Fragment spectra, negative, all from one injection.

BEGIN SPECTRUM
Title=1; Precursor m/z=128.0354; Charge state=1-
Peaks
(128.0355) 999 <C5H6NO3- precursor>
(84.0460) 23 <C4H6NO->
(82.0299) 19 <C4H4NO->
(85.0299) 14 <C4H5O2->
(73.0759) 11
END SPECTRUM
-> Ion formula C5H6NO3-; adduct and structure open. Retention time: 14.4 min. CE 40.

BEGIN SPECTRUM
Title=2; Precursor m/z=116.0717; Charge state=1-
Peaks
(116.0718) 999 <C5H10NO2- precursor>
(73.0295) 55 <C3H5O2->
(74.0248) 47 <C2H4NO2->
(72.0454) 33 <C3H6NO->
(98.0244) 28
(59.0137) 10 <C2H3O2->
END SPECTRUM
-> Ion formula C5H10NO2-; adduct and structure open. Class: Carboxylic acids and derivatives. Retention time: 14.4 min. CE 40.

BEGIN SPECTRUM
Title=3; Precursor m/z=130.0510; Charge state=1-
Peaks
(88.0408) 999 <C3H6NO2->
(130.0513) 305 <C5H8NO3- precursor>
(99.0470) 143
(58.0296) 115 <C2H4NO->
(112.0405) 113 <C5H6NO2->
(86.0618) 107 <C4H8NO->
(100.0416) 96
(64.9718) 89
(85.0663) 86
(71.9944) 80
END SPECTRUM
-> Ion formula C5H8NO3-; adduct and structure open. Class: Carboxylic acids and derivatives. Retention time: 14.5 min. CE 40.

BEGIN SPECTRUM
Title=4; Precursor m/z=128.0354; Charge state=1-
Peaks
(128.0356) 999 <C5H6NO3- precursor>
(85.0300) 27 <C4H5O2->
(82.0304) 21 <C4H4NO->
(84.0461) 15 <C4H6NO->
(108.0767) 13
(67.0190) 11 <C4H3O->
END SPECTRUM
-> Ion formula C5H6NO3-; adduct and structure open. Retention time: 14.5 min. CE 40.

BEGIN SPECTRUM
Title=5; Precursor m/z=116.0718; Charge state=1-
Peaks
(116.0718) 999 <C5H10NO2- precursor>
(73.0297) 73 <C3H5O2->
(74.0248) 60 <C2H4NO2->
(72.0457) 27 <C3H6NO->
(98.0247) 25
(59.0136) 16 <C2H3O2->
(99.0090) 15
(87.1145) 12
(66.8957) 11
END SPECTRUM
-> Ion formula C5H10NO2-; adduct and structure open. Class: Carboxylic acids and derivatives. Retention time: 14.6 min. CE 40.

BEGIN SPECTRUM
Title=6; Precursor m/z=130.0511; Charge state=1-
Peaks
(88.0408) 999 <C3H6NO2->
(99.0464) 247
(130.0510) 236 <C5H8NO3- precursor>
(86.0615) 148 <C4H8NO->
(84.0822) 139
(58.0297) 91 <C2H4NO->
(84.9882) 89
(103.0057) 86
END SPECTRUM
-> Ion formula C5H8NO3-; adduct and structure open. Class: Carboxylic acids and derivatives. Retention time: 14.7 min. CE 40.

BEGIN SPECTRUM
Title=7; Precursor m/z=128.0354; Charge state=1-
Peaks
(128.0356) 999 <C5H6NO3- precursor>
(82.0301) 25 <C4H4NO->
(85.0299) 16 <C4H5O2->
(59.0684) 10
(56.9704) 10
END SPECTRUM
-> Ion formula C5H6NO3-; adduct and structure open. Retention time: 14.7 min. CE 40.

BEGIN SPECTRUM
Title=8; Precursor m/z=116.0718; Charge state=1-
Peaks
(116.0719) 999 <C5H10NO2- precursor>
(73.0295) 78 <C3H5O2->
(74.0251) 70 <C2H4NO2->
(98.0245) 31
(59.0136) 31 <C2H3O2->
(72.0457) 24 <C3H6NO->
(89.0147) 21
(99.9254) 16
(73.0260) 15
END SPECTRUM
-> Ion formula C5H10NO2-; adduct and structure open. Class: Carboxylic acids and derivatives. Retention time: 14.7 min. CE 40.

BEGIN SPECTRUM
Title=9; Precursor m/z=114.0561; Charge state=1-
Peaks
(114.0561) 999 <C5H8NO2- precursor>
(71.0138) 64 <C3H3O2->
(66.0348) 28 <C4H4N->
END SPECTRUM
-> C5H8NO2-; most likely C5H9NO2 as [M-H]-. No structure assigned. Retention time: 14.8 min. CE 40.
Chance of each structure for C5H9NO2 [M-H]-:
- Proline, O=C(O)C1CCCN1 (0.14)
- 4-methylazetidine-2-carboxylic acid, CC1CC(C(=O)O)N1 (0.11)
- 3-aminocyclobutane-1-carboxylic acid, NC1CC(C(=O)O)C1 (0.08)
- 1-methylazetidine-2-carboxylic acid, CN1CCC1C(=O)O (0.04)
- 2-(ethenylamino)propanoic acid, C=CNC(C)C(=O)O (0.04)
- none of these (0.59)

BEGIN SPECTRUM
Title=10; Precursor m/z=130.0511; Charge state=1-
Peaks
(88.0407) 999 <C3H6NO2->
(130.0510) 284 <C5H8NO3- precursor>
(58.0297) 165 <C2H4NO->
(112.0402) 146 <C5H6NO2->
(99.0467) 135
(86.0615) 118 <C4H8NO->
(96.9539) 80
END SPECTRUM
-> Ion formula C5H8NO3-; adduct and structure open. Class: Carboxylic acids and derivatives. Retention time: 14.9 min. CE 40.

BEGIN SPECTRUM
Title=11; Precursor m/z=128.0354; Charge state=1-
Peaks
(128.0355) 999 <C5H6NO3- precursor>
(82.0301) 21 <C4H4NO->
(84.0451) 13 <C4H6NO->
END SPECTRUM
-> Ion formula C5H6NO3-; adduct and structure open. Class: Carboxylic acids and derivatives. Retention time: 14.9 min. CE 40.

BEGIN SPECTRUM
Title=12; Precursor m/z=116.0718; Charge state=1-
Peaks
(116.0718) 999 <C5H10NO2- precursor>
(73.0297) 76 <C3H5O2->
(74.0249) 59 <C2H4NO2->
(98.0249) 28
(72.0457) 27 <C3H6NO->
(59.0137) 24 <C2H3O2->
(99.0086) 16
(88.0411) 11 <C3H6NO2->
(73.0422) 10
END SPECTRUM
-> Ion formula C5H10NO2-; adduct and structure open. Class: Carboxylic acids and derivatives. Retention time: 14.9 min. CE 40.

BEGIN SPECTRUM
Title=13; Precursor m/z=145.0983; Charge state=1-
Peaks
(145.0984) 999 <C6H13N2O2- precursor>
(83.0506) 700 <C5H7O->
(101.0608) 574 <C5H9O2->
(59.0137) 117 <C2H3O2->
(76.9049) 81
(62.0254) 60 <CH4NO2->
END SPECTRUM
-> Ion formula C6H13N2O2-; adduct and structure open. Retention time: 15.0 min. CE 40.

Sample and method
Organism or sample type: Mus musculus
Instrument: Thermo Q Exactive Orbitrap
Material: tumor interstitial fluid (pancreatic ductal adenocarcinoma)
Genotype: myeloid Arg1 knockout (LysM-Cre; Arg1fl/fl)
Sample: chromatography: HILIC; XBridge Amide (100 x 4.6mm,3.5um)
Dataset: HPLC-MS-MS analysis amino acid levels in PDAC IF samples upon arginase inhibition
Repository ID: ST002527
